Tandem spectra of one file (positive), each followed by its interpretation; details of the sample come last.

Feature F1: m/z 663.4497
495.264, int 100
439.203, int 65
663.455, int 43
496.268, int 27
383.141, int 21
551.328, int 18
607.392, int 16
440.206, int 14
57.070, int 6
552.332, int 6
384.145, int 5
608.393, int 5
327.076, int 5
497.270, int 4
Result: [M+H]+, C42H63O4P, CC(C)(C)c1ccc(OP(=O)(Oc2ccc(C(C)(C)C)cc2C(C)(C)C)Oc2ccc(C(C)(C)C)cc2C(C)(C)C)c(C(C)(C)C)c1, Tris(2,4-di-tert-butylphenyl)phosphate [level 2]. Compound class: Organic phosphoric acids and derivatives. Retention 1061 s.
Fragment ions: m/z 327.076 C18H16O4P+ | m/z 383.141 C22H24O4P+ | m/z 439.203 C26H32O4P+ | m/z 495.264 C30H40O4P+ loss of C12H24 | m/z 551.328 C34H48O4P+ loss of C8H16 | m/z 607.392 C38H56O4P+ loss of C4H8 | m/z 663.455 precursor

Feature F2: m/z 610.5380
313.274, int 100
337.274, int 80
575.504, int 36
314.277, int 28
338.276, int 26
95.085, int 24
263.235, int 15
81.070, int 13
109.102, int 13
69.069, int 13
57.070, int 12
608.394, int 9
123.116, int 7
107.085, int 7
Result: Head-group and chain ions give diacylglycerol: DG 16:0_18:2, C37H68O5, [M+NH4]+. Retention 1064 s.
Fragment ions: m/z 57.070 C4H9+ | m/z 69.069 C5H9+ | m/z 81.070 C6H9+ | m/z 95.085 C7H11+ | m/z 107.085 C8H11+ | m/z 109.102 C8H13+ | m/z 123.116 C9H15+ | m/z 263.235 C18H31O+ | m/z 313.274 C19H37O3+ | m/z 337.274 C21H37O3+ | m/z 575.504 C37H67O4+ loss of H2O + NH3

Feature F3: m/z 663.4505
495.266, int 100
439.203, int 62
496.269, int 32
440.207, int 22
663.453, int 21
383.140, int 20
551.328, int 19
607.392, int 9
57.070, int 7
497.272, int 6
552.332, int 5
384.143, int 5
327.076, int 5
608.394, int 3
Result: Neutral formula C42H63O4P ([M+H]+); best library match Tris(2,4-di-tert-butylphenyl)phosphate, SMILES CC(C)(C)c1ccc(OP(=O)(Oc2ccc(C(C)(C)C)cc2C(C)(C)C)Oc2ccc(C(C)(C)C)cc2C(C)(C)C)c(C(C)(C)C)c1. Compound class: Organic phosphoric acids and derivatives. Retention 1064 s.
Fragment ions: m/z 327.076 C18H16O4P+ | m/z 383.140 C22H24O4P+ | m/z 439.203 C26H32O4P+ | m/z 495.266 C30H40O4P+ loss of C12H24 | m/z 551.328 C34H48O4P+ loss of C8H16 | m/z 607.392 C38H56O4P+ loss of C4H8 | m/z 663.453 precursor

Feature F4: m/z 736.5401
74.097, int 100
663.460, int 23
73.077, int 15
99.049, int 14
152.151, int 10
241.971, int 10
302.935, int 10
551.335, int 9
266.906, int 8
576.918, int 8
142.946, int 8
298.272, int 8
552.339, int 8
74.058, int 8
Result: Not annotated. Retention 1067 s.

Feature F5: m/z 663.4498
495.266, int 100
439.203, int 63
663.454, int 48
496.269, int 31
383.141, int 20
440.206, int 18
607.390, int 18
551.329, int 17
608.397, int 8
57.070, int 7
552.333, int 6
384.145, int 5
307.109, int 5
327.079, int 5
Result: C42H63O4P, seen as [M+H]+. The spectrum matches Tris(2,4-di-tert-butylphenyl)phosphate, C(C)(C)(C)c1cc(C(C)(C)C)ccc1OP(=O)(Oc1ccc(C(C)(C)C)cc1C(C)(C)C)Oc1ccc(C(C)(C)C)cc1C(C)(C)C (MSI level 2). A positional isomer or stereoisomer could give the same spectrum. Class: Organic phosphoric acids and derivatives. Retention 1061 s.
Fragment ions: m/z 383.141 C22H24O4P+ | m/z 439.203 C26H32O4P+ | m/z 495.266 C30H40O4P+ loss of C12H24 | m/z 551.329 C34H48O4P+ loss of C8H16 | m/z 607.390 C38H56O4P+ loss of C4H8 | m/z 663.454 precursor

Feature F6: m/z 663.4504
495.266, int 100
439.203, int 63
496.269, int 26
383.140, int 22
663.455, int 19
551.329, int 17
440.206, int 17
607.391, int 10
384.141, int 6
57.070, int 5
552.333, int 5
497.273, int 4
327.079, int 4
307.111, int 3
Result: Tris(2,4-di-tert-butylphenyl)phosphate, C42H63O4P, [M+H]+, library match (level 2). SMILES CC(C)(C)c1ccc(OP(=O)(Oc2ccc(C(C)(C)C)cc2C(C)(C)C)Oc2ccc(C(C)(C)C)cc2C(C)(C)C)c(C(C)(C)C)c1. Class: Organic acids and derivatives / Organic phosphoric acids and derivatives. Retention 1063 s.
Fragment ions: m/z 383.140 C22H24O4P+ | m/z 439.203 C26H32O4P+ | m/z 495.266 C30H40O4P+ loss of C12H24 | m/z 551.329 C34H48O4P+ loss of C8H16 | m/z 607.391 C38H56O4P+ loss of C4H8 | m/z 663.455 precursor

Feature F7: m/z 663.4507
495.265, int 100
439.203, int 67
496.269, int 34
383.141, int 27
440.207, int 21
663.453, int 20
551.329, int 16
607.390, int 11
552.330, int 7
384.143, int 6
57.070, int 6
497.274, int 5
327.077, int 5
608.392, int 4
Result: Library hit: Tris(2,4-di-tert-butylphenyl)phosphate; C42H63O4P; [M+H]+; CC(C)(C)c1ccc(OP(=O)(Oc2ccc(C(C)(C)C)cc2C(C)(C)C)Oc2ccc(C(C)(C)C)cc2C(C)(C)C)c(C(C)(C)C)c1. Compound class: Organic acids and derivatives / Organic phosphoric acids and derivatives. Retention 1064 s.
Fragment ions: m/z 327.077 C18H16O4P+ | m/z 383.141 C22H24O4P+ | m/z 439.203 C26H32O4P+ | m/z 495.265 C30H40O4P+ loss of C12H24 | m/z 551.329 C34H48O4P+ loss of C8H16 | m/z 607.390 C38H56O4P+ loss of C4H8 | m/z 663.453 precursor

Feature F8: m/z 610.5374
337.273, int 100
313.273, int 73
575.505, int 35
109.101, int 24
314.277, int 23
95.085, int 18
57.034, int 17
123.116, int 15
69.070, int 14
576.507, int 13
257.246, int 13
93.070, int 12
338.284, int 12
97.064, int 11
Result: Lipid: DG 16:0_18:2 (C37H68O5, [M+NH4]+). Retention 1062 s.
Fragment ions: m/z 57.034 C3H5O+ | m/z 69.070 C5H9+ | m/z 93.070 C7H9+ | m/z 95.085 C7H11+ | m/z 97.064 C6H9O+ | m/z 109.101 C8H13+ | m/z 123.116 C9H15+ | m/z 257.246 C16H33O2+ | m/z 313.273 C19H37O3+ | m/z 337.273 C21H37O3+ | m/z 575.505 C37H67O4+ loss of H2O + NH3

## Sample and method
Organism: Nepenthes x ventrata
Instrument: Bruker Daltonics maXis series
Sample metadata: extract: non-polar (MTBE); method: diluted 1:10 injection, positive mode; time: 0 h; treatment: untreated (no prey); material: pitcher tissue
Data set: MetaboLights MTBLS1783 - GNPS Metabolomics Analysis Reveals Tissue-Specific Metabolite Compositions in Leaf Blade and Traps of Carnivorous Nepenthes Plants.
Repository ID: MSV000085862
